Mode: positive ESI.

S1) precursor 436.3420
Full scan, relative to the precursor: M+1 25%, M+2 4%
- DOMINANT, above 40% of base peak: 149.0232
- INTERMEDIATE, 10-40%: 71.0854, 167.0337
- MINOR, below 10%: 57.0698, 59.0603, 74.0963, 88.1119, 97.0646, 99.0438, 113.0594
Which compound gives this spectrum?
Ion C26H46NO4+, likely [M+NH4]+ of C26H42O4; structure open. Likely class: Benzene and substituted derivatives. Estimated probability 0.95. tR 5.9 min. Collision energy 30.
Peak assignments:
  57.0698 = C4H9+
  71.0854 = C5H11+
  97.0646 = C6H9O+
  99.0438 = C5H7O2+
  149.0232 = C8H5O3+
  167.0337 = C8H7O4+

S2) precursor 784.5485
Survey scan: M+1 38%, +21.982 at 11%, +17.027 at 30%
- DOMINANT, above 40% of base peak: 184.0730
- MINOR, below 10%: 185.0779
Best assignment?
Best ion formula, uncertain: C43H79NO9P+. tR 5.9 min. Collision energy 30.
Peak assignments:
  184.0730 = C5H15NO4P+

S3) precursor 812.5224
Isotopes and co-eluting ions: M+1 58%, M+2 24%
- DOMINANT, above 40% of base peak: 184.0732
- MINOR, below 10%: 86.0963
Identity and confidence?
The ion is C47H75NO8P+. Another ion of the same compound would help confirm this. Estimated probability 0.91. tR 5.9 min. Collision energy 30.
Peak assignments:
  184.0732 = C5H15NO4P+

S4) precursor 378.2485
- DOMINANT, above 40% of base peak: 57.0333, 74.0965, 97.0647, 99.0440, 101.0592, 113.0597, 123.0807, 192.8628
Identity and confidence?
The ion is C18H36NO7+. Estimated probability 0.90. tR 5.9 min. Collision energy 30.
Peak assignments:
  57.0333 = C3H5O+
  97.0647 = C6H9O+
  99.0440 = C5H7O2+
  101.0592 = C5H9O2+
  113.0597 = C6H9O2+
  123.0807 = C8H11O+

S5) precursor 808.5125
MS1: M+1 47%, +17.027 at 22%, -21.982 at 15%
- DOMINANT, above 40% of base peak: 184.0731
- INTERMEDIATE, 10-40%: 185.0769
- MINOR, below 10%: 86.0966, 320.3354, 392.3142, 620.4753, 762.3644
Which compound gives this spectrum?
[M+H]+ of PS 38:6, C44H74NO10P. Estimated probability 0.94. tR 5.9 min. Collision energy 30.
Peak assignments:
  86.0966 = C5H12N+
  184.0731 = C5H15NO4P+
  392.3142 = C24H42NO3+

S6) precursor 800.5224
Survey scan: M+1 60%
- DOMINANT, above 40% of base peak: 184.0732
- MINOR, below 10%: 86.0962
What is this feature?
Ion C46H75NO8P+, likely [M+H]+ of C46H74NO8P; structure open. Likely class: Glycerophospholipids. Estimated probability 0.96. tR 6.0 min. Collision energy 30.
Peak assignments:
  184.0732 = C5H15NO4P+

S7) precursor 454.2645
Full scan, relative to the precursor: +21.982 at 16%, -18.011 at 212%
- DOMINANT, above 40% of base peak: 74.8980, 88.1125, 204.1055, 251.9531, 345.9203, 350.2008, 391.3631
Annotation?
Not annotated. tR 6.0 min. Collision energy 30.

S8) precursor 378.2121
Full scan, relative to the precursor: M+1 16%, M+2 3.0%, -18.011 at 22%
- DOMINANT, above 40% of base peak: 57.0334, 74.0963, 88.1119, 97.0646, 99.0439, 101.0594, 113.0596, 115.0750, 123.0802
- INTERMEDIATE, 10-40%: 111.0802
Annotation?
The ion is C17H32NO8+. Estimated probability 0.91. tR 6.0 min. Collision energy 30.
Peak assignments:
  57.0334 = C3H5O+
  97.0646 = C6H9O+
  99.0439 = C5H7O2+
  101.0594 = C5H9O2+
  111.0802 = C7H11O+
  113.0596 = C6H9O2+
  115.0750 = C6H11O2+
  123.0802 = C8H11O+

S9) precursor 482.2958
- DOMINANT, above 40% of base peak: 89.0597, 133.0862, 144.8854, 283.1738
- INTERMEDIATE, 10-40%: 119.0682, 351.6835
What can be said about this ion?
The ion is C22H44NO10+. Estimated probability 0.97. tR 6.0 min. Collision energy 30.
Peak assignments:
  89.0597 = C4H9O2+
  133.0862 = C6H13O3+
  283.1738 = C12H27O7+

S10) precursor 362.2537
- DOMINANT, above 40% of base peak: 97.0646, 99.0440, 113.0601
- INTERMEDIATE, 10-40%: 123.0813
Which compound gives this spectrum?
The ion is C18H36NO6+. Estimated probability 0.93. tR 6.0 min. Collision energy 30.
Peak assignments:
  97.0646 = C6H9O+
  99.0440 = C5H7O2+
  113.0601 = C6H9O2+

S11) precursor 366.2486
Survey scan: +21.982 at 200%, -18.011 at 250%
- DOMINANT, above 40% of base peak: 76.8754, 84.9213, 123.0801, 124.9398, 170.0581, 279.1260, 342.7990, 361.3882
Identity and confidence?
No confident match or formula. tR 6.0 min. Collision energy 30.

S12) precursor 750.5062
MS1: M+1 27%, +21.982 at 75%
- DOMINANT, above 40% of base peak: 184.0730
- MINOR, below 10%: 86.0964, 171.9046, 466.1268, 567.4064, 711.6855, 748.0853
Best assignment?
Level 3: PC 34:6 | C42H72NO8P | [M+H]+. tR 6.0 min. Collision energy 30.
Peak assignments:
  86.0964 = C5H12N+
  184.0730 = C5H15NO4P+

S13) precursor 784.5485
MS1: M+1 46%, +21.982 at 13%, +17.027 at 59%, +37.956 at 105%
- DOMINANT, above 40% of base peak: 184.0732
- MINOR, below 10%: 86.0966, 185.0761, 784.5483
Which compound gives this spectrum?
Best ion formula, uncertain: C43H79NO9P+. tR 6.0 min. Collision energy 30.
Peak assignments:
  86.0966 = C5H12N+
  184.0732 = C5H15NO4P+
  784.5483 = C43H79NO9P+ (precursor)

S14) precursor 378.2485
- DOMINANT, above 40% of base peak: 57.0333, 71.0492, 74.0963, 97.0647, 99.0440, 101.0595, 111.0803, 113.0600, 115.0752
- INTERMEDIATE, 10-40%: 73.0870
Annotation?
The ion is C18H36NO7+. Estimated probability 0.90. tR 6.0 min. Collision energy 30.
Peak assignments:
  57.0333 = C3H5O+
  71.0492 = C4H7O+
  97.0647 = C6H9O+
  99.0440 = C5H7O2+
  101.0595 = C5H9O2+
  111.0803 = C7H11O+
  113.0600 = C6H9O2+
  115.0752 = C6H11O2+

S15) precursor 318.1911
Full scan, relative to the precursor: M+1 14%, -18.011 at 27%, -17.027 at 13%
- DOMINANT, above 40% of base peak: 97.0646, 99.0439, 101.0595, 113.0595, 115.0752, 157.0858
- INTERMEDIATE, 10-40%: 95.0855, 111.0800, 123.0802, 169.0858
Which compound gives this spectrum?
The ion is C15H28NO6+. Estimated probability 0.94. tR 6.0 min. Collision energy 30.
Peak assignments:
  95.0855 = C7H11+
  97.0646 = C6H9O+
  99.0439 = C5H7O2+
  101.0595 = C5H9O2+
  111.0800 = C7H11O+
  113.0595 = C6H9O2+
  115.0752 = C6H11O2+
  123.0802 = C8H11O+
  157.0858 = C8H13O3+
  169.0858 = C9H13O3+

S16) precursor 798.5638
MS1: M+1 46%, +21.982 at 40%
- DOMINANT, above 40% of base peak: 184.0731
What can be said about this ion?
[M+H]+ of PC 36:4;O, C44H80NO9P. Estimated probability 0.98. tR 6.1 min. Collision energy 30.
Peak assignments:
  184.0731 = C5H15NO4P+

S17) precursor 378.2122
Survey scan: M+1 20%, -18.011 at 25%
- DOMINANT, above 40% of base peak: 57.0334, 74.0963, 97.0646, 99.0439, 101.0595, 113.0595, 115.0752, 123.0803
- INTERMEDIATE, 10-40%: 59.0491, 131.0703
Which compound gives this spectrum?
The ion is C17H32NO8+. Estimated probability 0.91. tR 6.1 min. Collision energy 30.
Peak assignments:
  57.0334 = C3H5O+
  59.0491 = C3H7O+
  97.0646 = C6H9O+
  99.0439 = C5H7O2+
  101.0595 = C5H9O2+
  113.0595 = C6H9O2+
  115.0752 = C6H11O2+
  123.0803 = C8H11O+
  131.0703 = C6H11O3+

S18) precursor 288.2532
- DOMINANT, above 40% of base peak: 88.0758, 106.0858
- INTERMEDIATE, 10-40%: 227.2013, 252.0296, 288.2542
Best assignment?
Lauryl diethanolamide, CCCCCCCCCCCC(=O)N(CCO)CCO or a close isomer (C16H33NO3, [M+H]+). Likely class: Fatty Acyls. Estimated probability 0.99. tR 6.1 min. Collision energy 30.
Peak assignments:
  88.0758 = C4H10NO+
  106.0858 = C4H12NO2+
  288.2542 = C16H34NO3+ (precursor)
Ranked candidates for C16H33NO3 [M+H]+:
  0.16 Lauryl diethanolamide, CCCCCCCCCCCC(=O)N(CCO)CCO
  0.84 other

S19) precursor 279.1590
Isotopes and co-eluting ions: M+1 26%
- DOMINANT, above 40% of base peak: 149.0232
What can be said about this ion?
The ion is C16H23O4+. Likely class: Benzene and substituted derivatives. Estimated probability 0.95. tR 6.1 min. Collision energy 30.
Peak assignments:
  149.0232 = C8H5O3+
Ranked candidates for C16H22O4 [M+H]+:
  0.26 Dibutyl phthalate, CCCCOC(=O)c1ccccc1C(=O)OCCCC
  0.06 Diisobutyl phthalate, CC(C)COC(=O)c1ccccc1C(=O)OCC(C)C
  0.05 Octyl hydrogen phthalate, CCCCCCCCOC(=O)c1ccccc1C(=O)O
  0.63 other

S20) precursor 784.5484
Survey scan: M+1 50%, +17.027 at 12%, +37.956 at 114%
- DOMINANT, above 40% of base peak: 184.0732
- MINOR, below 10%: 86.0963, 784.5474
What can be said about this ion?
Best ion formula, uncertain: C43H79NO9P+. tR 6.1 min. Collision energy 30.
Peak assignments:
  184.0732 = C5H15NO4P+
  784.5474 = C43H79NO9P+ (precursor)

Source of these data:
Organism or sample type: Caenorhabditis elegans
MS platform: Thermo Orbitrap ID-X Tribrid
Genotype: osm-8(dr170) mutant
Medium: NGM plates with OP50, 51 mM NaCl
Time: day 1 adult
Method: positive mode lipidomics, C18
Material: whole worms (day 1 adults)
This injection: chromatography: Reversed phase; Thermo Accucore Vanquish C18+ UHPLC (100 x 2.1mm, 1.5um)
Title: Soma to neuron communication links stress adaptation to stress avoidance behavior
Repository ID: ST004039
